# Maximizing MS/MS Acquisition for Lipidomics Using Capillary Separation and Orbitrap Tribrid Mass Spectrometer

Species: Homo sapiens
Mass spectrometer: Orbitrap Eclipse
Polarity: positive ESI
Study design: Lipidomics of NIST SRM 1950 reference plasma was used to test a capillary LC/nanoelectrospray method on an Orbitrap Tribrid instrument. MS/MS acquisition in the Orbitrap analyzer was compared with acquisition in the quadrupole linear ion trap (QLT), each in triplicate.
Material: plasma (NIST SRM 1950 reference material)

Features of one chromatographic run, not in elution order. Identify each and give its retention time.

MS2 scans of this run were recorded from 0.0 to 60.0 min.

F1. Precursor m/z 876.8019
    579.533, 1.00 (C37H71O4+)
    577.519, 0.94 (C37H69O4+)
    605.549, 0.85 (C39H73O4+)
    184.073, 0.39
    578.523, 0.29
    95.085, 0.18 (C7H11+)
    81.070, 0.17 (C6H9+)
    604.540, 0.15
    109.101, 0.11 (C8H13+)
    265.254, 0.11
    83.085, 0.11 (C6H11+)
    97.101, 0.09 (C7H13+)
    121.101, 0.07 (C9H13+)
    543.015, 0.07
Annotation: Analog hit: TG 52:1 | [M+NH4]+ | delta -2.0157 | -H2. So [M+NH4]+ of C55H102O6. Most simply two fewer hydrogens (one more ring or double bond), position undetermined. The link is tentative. Retention 45.6 min.

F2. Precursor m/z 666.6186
    369.351, 1.00 (C27H45+)
    147.116, 0.13 (C11H15+)
    161.132, 0.12 (C12H17+)
    135.116, 0.11 (C10H15+)
    243.210, 0.07 (C18H27+)
    175.147, 0.07 (C13H19+)
    203.179, 0.05 (C15H23+)
    259.241, 0.05 (C19H31+)
    233.225, 0.05 (C17H29+)
    109.101, 0.04 (C8H13+)
Annotation: cholesteryl ester; CE 18:2; C45H76O2; [M+NH4]+. Retention 44.3 min.

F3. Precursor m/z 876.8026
    579.525, 1.00
    578.522, 0.91
    605.541, 0.66
    604.537, 0.58
    577.515, 0.40
    95.085, 0.23 (C7H11+)
    81.070, 0.19 (C6H9+)
    576.507, 0.17
    580.538, 0.14
    109.101, 0.14 (C8H13+)
    581.540, 0.14
    603.534, 0.12 (C39H71O4+)
    83.085, 0.11 (C6H11+)
    97.101, 0.09 (C7H13+)
Annotation: Lipid: TG 52:2 (C55H102O6, [M+NH4]+). Retention 43.6 min.

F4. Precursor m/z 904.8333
    605.549, 1.00 (C39H73O4+)
    603.534, 0.91 (C39H71O4+)
    607.565, 0.25 (C39H75O4+)
    95.085, 0.16 (C7H11+)
    81.070, 0.11 (C6H9+)
    109.101, 0.10 (C8H13+)
    265.252, 0.09 (C18H33O+)
    97.101, 0.09 (C7H13+)
    631.566, 0.07 (C41H75O4+)
    83.085, 0.06 (C6H11+)
    135.116, 0.06 (C10H15+)
    121.101, 0.05 (C9H13+)
    123.116, 0.05 (C9H15+)
    111.116, 0.04 (C8H15+)
Annotation: Level 3: TG 54:2 | C57H106O6 | [M+NH4]+. Retention 45.0 min.

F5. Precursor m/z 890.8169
    591.534, 1.00 (C38H71O4+)
    603.534, 0.39 (C39H71O4+)
    617.549, 0.25 (C40H73O4+)
    577.518, 0.22 (C37H69O4+)
    95.085, 0.14 (C7H11+)
    265.252, 0.11 (C18H33O+)
    109.101, 0.09 (C8H13+)
    81.070, 0.09 (C6H9+)
    83.085, 0.08 (C6H11+)
    97.101, 0.08 (C7H13+)
    589.518, 0.08 (C38H69O4+)
    121.101, 0.06 (C9H13+)
    135.116, 0.05 (C10H15+)
    123.116, 0.04 (C9H15+)
Annotation: triacylglycerol; TG 53:2; C56H104O6; [M+NH4]+. Retention 44.1 min.

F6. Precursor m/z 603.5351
    603.533, 1.00 (C39H71O4+ precursor)
    95.085, 0.51 (C7H11+)
    265.252, 0.41 (C18H33O+)
    81.070, 0.36 (C6H9+)
    121.101, 0.31 (C9H13+)
    83.085, 0.30 (C6H11+)
    109.101, 0.30 (C8H13+)
    97.101, 0.30 (C7H13+)
    135.116, 0.29 (C10H15+)
    69.070, 0.26 (C5H9+)
    67.054, 0.19 (C5H7+)
    247.242, 0.15 (C18H31+)
    111.116, 0.14 (C8H15+)
    149.132, 0.14 (C11H17+)
Annotation: Ion C39H71O4+, likely [M+H-H2O]+ of C39H72O5; structure open. Class: Glycerolipids. Retention 44.8 min.

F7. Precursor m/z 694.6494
    369.352, 1.00
    552.961, 0.36
    426.824, 0.28
    384.776, 0.23
    468.869, 0.23
    510.917, 0.22
    525.902, 0.21
    356.781, 0.19
    161.132, 0.13 (C12H17+)
    399.758, 0.11
    584.953, 0.11
    147.116, 0.11 (C11H15+)
    483.858, 0.10
    135.117, 0.09 (C10H15+)
Annotation: Fragments are those of a cholesteryl ester. Mass fits CE 20:2, C47H80O2, as [M+NH4]+. Double-bond position and branching are not determined. Retention 43.9 min.

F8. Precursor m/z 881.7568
    881.755, 1.00 (C55H102NaO6+ precursor)
    599.500, 0.17
    625.516, 0.15 (C39H70NaO4+)
    577.518, 0.11 (C37H69O4+)
    603.534, 0.09 (C39H71O4+)
    597.486, 0.04
    575.503, 0.04 (C37H67O4+)
    95.085, 0.03 (C7H11+)
    601.516, 0.03
    97.969, 0.03
    81.070, 0.02 (C6H9+)
    579.533, 0.02
    109.101, 0.02 (C8H13+)
    83.085, 0.02 (C6H11+)
Annotation: Ion C55H102NaO6+, likely [M+Na]+ of C55H102O6; structure open. Class: Glycerolipids. Retention 43.6 min.

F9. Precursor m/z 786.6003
    184.073, 1.00 (C5H15NO4P+)
    185.076, 0.11
Annotation: Level 3: PC 36:2 | C44H84NO8P | [M+H]+. Retention 47.8 min.

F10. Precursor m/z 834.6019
    184.073, 1.00 (C5H15NO4P+)
    146.982, 0.05
Annotation: Ion C48H85NO8P+, likely [M+H]+ of C48H84NO8P; structure open. Class: Glycerophospholipids. Retention 44.8 min.

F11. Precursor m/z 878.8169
    579.533, 1.00 (C37H71O4+)
    605.549, 0.98 (C39H73O4+)
    577.518, 0.98 (C37H69O4+)
    95.085, 0.19 (C7H11+)
    81.070, 0.14 (C6H9+)
    109.101, 0.13 (C8H13+)
    83.085, 0.11 (C6H11+)
    97.101, 0.10 (C7H13+)
    265.252, 0.09 (C18H33O+)
    123.116, 0.07 (C9H15+)
    85.101, 0.07 (C6H13+)
    184.072, 0.07
    578.522, 0.06
    135.116, 0.06 (C10H15+)
Annotation: Lipid: TG 52:1 (C55H104O6, [M+NH4]+). Sum composition; the individual chains are not resolved. Retention 45.0 min.

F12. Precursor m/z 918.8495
    619.566, 1.00 (C40H75O4+)
    617.552, 0.52
    603.535, 0.32 (C39H71O4+)
    605.547, 0.31 (C39H73O4+)
    95.086, 0.20 (C7H11+)
    492.750, 0.18
    225.821, 0.18
    179.176, 0.18
    265.250, 0.17
    204.926, 0.16
    205.179, 0.16 (C11H25O3+)
    734.575, 0.15
    430.072, 0.15
    116.058, 0.14
Annotation: Level 3: TG 55:2 | C58H108O6 | [M+NH4]+. Retention 45.4 min.

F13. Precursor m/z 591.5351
    591.535, 1.00 (C38H71O4+ precursor)
    95.085, 0.57 (C7H11+)
    81.070, 0.49 (C6H9+)
    109.101, 0.41 (C8H13+)
    97.101, 0.39 (C7H13+)
    83.085, 0.38 (C6H11+)
    265.252, 0.24 (C18H33O+)
    69.070, 0.22 (C5H9+)
    71.085, 0.21 (C5H11+)
    85.101, 0.19 (C6H13+)
    121.101, 0.19 (C9H13+)
    135.117, 0.18 (C10H15+)
    67.054, 0.14 (C5H7+)
    111.117, 0.14 (C8H15+)
Annotation: Ion C38H71O4+, likely [M+H-H2O]+ of C38H72O5; structure open. Class: Glycerolipids. Retention 44.2 min.

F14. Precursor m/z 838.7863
    566.521, 1.00
    552.507, 0.49
    565.519, 0.39 (C36H69O4+)
    184.073, 0.32
    551.502, 0.28 (C35H67O4+)
    580.539, 0.27
    538.491, 0.24
    95.085, 0.18 (C7H11+)
    537.488, 0.13
    109.101, 0.12 (C8H13+)
    81.070, 0.12 (C6H9+)
    240.238, 0.07
    239.236, 0.07 (C16H31O+)
    83.085, 0.07 (C6H11+)
Annotation: Level 3: TG 49:0 | C52H100O6 | [M+NH4]+. Sum composition; the individual chains are not resolved. Retention 44.2 min.

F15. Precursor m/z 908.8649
    607.565, 1.00 (C39H75O4+)
    635.596, 0.30 (C41H79O4+)
    95.085, 0.11 (C7H11+)
    551.503, 0.10 (C35H67O4+)
    109.100, 0.09 (C8H13+)
    579.534, 0.09 (C37H71O4+)
    267.267, 0.06 (C18H35O+)
    81.070, 0.05 (C6H9+)
    663.631, 0.05
    123.117, 0.04 (C9H15+)
    85.101, 0.04 (C6H13+)
    111.117, 0.04 (C8H15+)
Annotation: Lipid: TG 54:0 (C57H110O6, [M+NH4]+). Retention 46.9 min.

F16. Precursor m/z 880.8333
    580.537, 1.00
    608.568, 0.49
    579.534, 0.48 (C37H71O4+)
    607.564, 0.22 (C39H75O4+)
    95.085, 0.12 (C7H11+)
    109.101, 0.08 (C8H13+)
    83.085, 0.08 (C6H11+)
    81.069, 0.08 (C6H9+)
    267.267, 0.07 (C18H35O+)
    97.101, 0.07 (C7H13+)
    85.101, 0.05 (C6H13+)
    123.117, 0.05 (C9H15+)
    239.236, 0.04 (C16H31O+)
Annotation: [M+NH4]+ of TG 52:0, C55H106O6 (rule-based lipid annotation). Retention 45.9 min.

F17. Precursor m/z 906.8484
    605.550, 1.00 (C39H73O4+)
    607.564, 0.54 (C39H75O4+)
    633.582, 0.44 (C41H77O4+)
    95.085, 0.21 (C7H11+)
    579.533, 0.19 (C37H71O4+)
    551.505, 0.17
    109.101, 0.15 (C8H13+)
    577.518, 0.11 (C37H69O4+)
    81.070, 0.11 (C6H9+)
    123.116, 0.10 (C9H15+)
    97.101, 0.10 (C7H13+)
    83.086, 0.08 (C6H11+)
    606.556, 0.06
    267.269, 0.06
Annotation: [M+NH4]+ of TG 54:1, C57H108O6 (rule-based lipid annotation). Retention 45.8 min.

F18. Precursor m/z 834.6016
    184.073, 1.00 (C5H15NO4P+)
    146.981, 0.04
Annotation: Ion C48H85NO8P+, likely [M+H]+ of C48H84NO8P; structure open. Class: Glycerophospholipids. Retention 46.4 min.

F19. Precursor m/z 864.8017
    591.536, 1.00
    565.519, 0.70 (C36H69O4+)
    577.519, 0.70 (C37H69O4+)
    95.085, 0.20 (C7H11+)
    563.506, 0.16
    551.506, 0.13
    109.101, 0.13 (C8H13+)
    97.101, 0.13 (C7H13+)
    81.070, 0.11 (C6H9+)
    83.085, 0.10 (C6H11+)
    605.547, 0.09 (C39H73O4+)
    265.253, 0.06 (C18H33O+)
    111.116, 0.06 (C8H15+)
    123.117, 0.05 (C9H15+)
Annotation: Level 3: TG 51:1 | C54H102O6 | [M+NH4]+. Retention 44.1 min.

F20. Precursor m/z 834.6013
    184.073, 1.00 (C5H15NO4P+)
    86.096, 0.04 (C5H12N+)
Annotation: [M+H]+ of PC 40:6, C48H84NO8P. Retention 44.2 min.

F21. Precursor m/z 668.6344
    369.351, 1.00 (C27H45+)
    161.132, 0.14 (C12H17+)
    147.116, 0.13 (C11H15+)
    135.116, 0.10 (C10H15+)
    243.210, 0.08 (C18H27+)
    175.148, 0.07 (C13H19+)
    109.101, 0.07 (C8H13+)
    149.132, 0.06 (C11H17+)
    259.241, 0.06 (C19H31+)
    95.085, 0.06 (C7H11+)
    233.226, 0.05 (C17H29+)
    189.163, 0.05 (C14H21+)
    257.226, 0.05 (C19H29+)
    203.179, 0.04 (C15H23+)
Annotation: Fragments are those of a cholesteryl ester. Mass fits CE 18:1, C45H78O2, as [M+NH4]+. Retention 43.9 min.

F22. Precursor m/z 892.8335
    591.536, 1.00
    605.551, 0.93 (C39H73O4+)
    593.551, 0.92
    95.085, 0.30 (C7H11+)
    577.519, 0.21 (C37H69O4+)
    619.566, 0.20 (C40H75O4+)
    97.101, 0.20 (C7H13+)
    81.070, 0.14 (C6H9+)
    109.101, 0.14 (C8H13+)
    123.117, 0.10 (C9H15+)
    83.086, 0.09 (C6H11+)
    265.253, 0.08 (C18H33O+)
    579.534, 0.07 (C37H71O4+)
    607.567, 0.07
Annotation: Level 3: TG 53:1 | C56H106O6 | [M+NH4]+. Retention 45.3 min.

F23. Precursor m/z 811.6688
    184.073, 1.00 (C5H15NO4P+)
    185.076, 0.10
    86.096, 0.06 (C5H12N+)
Annotation: SM 42:3;O2, C47H91N2O6P, [M+H]+; sphingomyelin by its class-specific fragments. Retention 48.6 min.

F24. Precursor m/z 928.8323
    629.550, 1.00 (C41H73O4+)
    605.550, 0.85 (C39H73O4+)
    627.533, 0.81 (C41H71O4+)
    95.085, 0.28 (C7H11+)
    81.070, 0.25 (C6H9+)
    289.251, 0.21 (C20H33O+)
    109.101, 0.20 (C8H13+)
    121.101, 0.17 (C9H13+)
    97.101, 0.15 (C7H13+)
    93.069, 0.15 (C7H9+)
    135.116, 0.14 (C10H15+)
    631.568, 0.14
    603.535, 0.13 (C39H71O4+)
    83.085, 0.12 (C6H11+)
Annotation: Lipid: TG 56:4 (C59H106O6, [M+NH4]+). Retention 43.9 min.

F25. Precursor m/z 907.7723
    907.771, 1.00 (C57H104NaO6+ precursor)
    625.517, 0.26
    603.534, 0.16 (C39H71O4+)
    627.535, 0.04 (C41H71O4+)
    623.499, 0.04 (C39H68NaO4+)
    265.252, 0.04 (C18H33O+)
    605.545, 0.04 (C37H74NaO4+)
    95.085, 0.03 (C7H11+)
    100.860, 0.03
    629.550, 0.03 (C41H73O4+)
    651.534, 0.03
    81.069, 0.03 (C6H9+)
    601.518, 0.02 (C39H69O4+)
    121.100, 0.02 (C9H13+)
Annotation: Ion C57H104NaO6+, likely [M+Na]+ of C57H104O6; structure open. Class: Glycerolipids. Retention 43.5 min.

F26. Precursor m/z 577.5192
    95.085, 1.00 (C7H11+)
    81.069, 0.74 (C6H9+)
    109.101, 0.64 (C8H13+)
    83.085, 0.62 (C6H11+)
    97.101, 0.47 (C7H13+)
    71.085, 0.45 (C5H11+)
    67.054, 0.35 (C5H7+)
    85.101, 0.34 (C6H13+)
    121.101, 0.34 (C9H13+)
    69.070, 0.34 (C5H9+)
    266.255, 0.30
    123.116, 0.28 (C9H15+)
    135.116, 0.25 (C10H15+)
    265.252, 0.25 (C18H33O+)
Annotation: Ion C37H69O4+, likely [M+H-H2O]+ of C37H70O5; structure open. Class: Glycerolipids. Retention 44.8 min.
